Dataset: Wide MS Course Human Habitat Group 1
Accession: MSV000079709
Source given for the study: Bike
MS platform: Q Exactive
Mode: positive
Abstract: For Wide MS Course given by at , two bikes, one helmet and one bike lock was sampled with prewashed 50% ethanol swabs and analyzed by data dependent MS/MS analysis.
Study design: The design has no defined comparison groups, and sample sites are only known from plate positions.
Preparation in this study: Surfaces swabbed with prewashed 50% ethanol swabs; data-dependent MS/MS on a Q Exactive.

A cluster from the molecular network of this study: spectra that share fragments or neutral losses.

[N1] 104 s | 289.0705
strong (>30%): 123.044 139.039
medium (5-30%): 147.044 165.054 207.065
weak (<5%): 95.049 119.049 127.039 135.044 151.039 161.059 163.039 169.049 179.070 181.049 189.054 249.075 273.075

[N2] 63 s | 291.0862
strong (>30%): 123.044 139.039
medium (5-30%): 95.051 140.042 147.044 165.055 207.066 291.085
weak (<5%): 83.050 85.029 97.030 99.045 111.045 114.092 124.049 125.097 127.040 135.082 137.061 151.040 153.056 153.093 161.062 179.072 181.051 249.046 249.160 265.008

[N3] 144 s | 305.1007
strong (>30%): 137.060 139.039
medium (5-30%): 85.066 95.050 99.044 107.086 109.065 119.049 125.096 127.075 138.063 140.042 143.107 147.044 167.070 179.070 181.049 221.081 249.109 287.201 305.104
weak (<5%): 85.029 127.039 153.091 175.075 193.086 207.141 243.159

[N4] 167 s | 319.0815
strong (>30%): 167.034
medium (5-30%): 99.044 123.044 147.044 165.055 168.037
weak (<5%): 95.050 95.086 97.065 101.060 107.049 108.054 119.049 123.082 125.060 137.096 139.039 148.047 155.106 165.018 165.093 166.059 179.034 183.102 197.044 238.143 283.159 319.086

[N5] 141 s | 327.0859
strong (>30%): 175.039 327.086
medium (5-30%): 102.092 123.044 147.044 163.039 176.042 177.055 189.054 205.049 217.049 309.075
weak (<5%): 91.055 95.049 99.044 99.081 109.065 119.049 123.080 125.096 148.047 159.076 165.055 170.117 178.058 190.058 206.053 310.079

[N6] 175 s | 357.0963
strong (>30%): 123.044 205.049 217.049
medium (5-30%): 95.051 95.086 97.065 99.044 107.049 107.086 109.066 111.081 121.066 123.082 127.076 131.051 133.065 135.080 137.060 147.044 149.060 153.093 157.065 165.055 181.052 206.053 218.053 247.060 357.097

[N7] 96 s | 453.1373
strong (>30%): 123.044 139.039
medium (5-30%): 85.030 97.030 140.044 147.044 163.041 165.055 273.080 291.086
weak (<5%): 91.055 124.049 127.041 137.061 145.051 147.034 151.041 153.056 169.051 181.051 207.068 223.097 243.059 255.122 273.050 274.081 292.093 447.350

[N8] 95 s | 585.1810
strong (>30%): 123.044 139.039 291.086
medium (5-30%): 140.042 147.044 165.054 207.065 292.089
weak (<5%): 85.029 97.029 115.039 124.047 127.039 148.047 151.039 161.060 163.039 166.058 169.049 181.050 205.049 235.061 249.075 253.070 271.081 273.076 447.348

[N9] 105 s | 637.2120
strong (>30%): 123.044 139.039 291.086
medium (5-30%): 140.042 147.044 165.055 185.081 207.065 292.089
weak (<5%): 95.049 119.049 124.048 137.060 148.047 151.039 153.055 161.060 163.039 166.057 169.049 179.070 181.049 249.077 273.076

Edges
N2 - N1: 2.016 (+H2)
N3 - N2: 14.014 (+CH2)
N4 - N2: 27.995 (+CO)
N5 - N2: 36.000 (+C3)
N7 - N1: 164.067 (+C6H12O5)
N6 - N4: 38.015 (+C3H2)
N8 - N7: 132.044 (+C5H8O4)
N9 - N8: 52.031 (+C4H4)

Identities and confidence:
N2: epicatechin, C15H14O6, [M+H]+, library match (level 2). SMILES c1cc(C2Oc3cc(O)cc(O)c3CC2O)cc(O)c1O The spectrum does not separate it from 3`,4,4`,5,7-Pentahydroxyflavan (Oc1cc(O)c2c(c1)OC(c1ccc(O)c(O)c1)CC2O). Belongs to Flavonoids.
N1: The ion is C15H13O6+. Likely class: Flavonoids. Estimated probability 0.99.
N3: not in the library; C16H16O6 as [M+H]+, related to N2 by +CH2. Most simply one more CH2 (methylated form or homolog), position undetermined.
N4: C16H15O7+; most likely C16H14O7 as [M+H]+. No structure assigned. Likely class: Flavonoids.
N5: The ion is C18H15O6+. Likely class: Flavonoids. Estimated probability 1.00.
N7: C21H25O11+; most likely C21H24O11 as [M+H]+. No structure assigned. Likely class: Flavonoids. Estimated probability 0.98.
N6: C19H17O7+; most likely C19H16O7 as [M+H]+. No structure assigned. Likely class: Flavonoids.
N8: The ion is C26H33O15+. Likely class: Flavonoids.
N9: Ion C30H37O15+; neutral C30H36O15, RDBE 13; structure open.
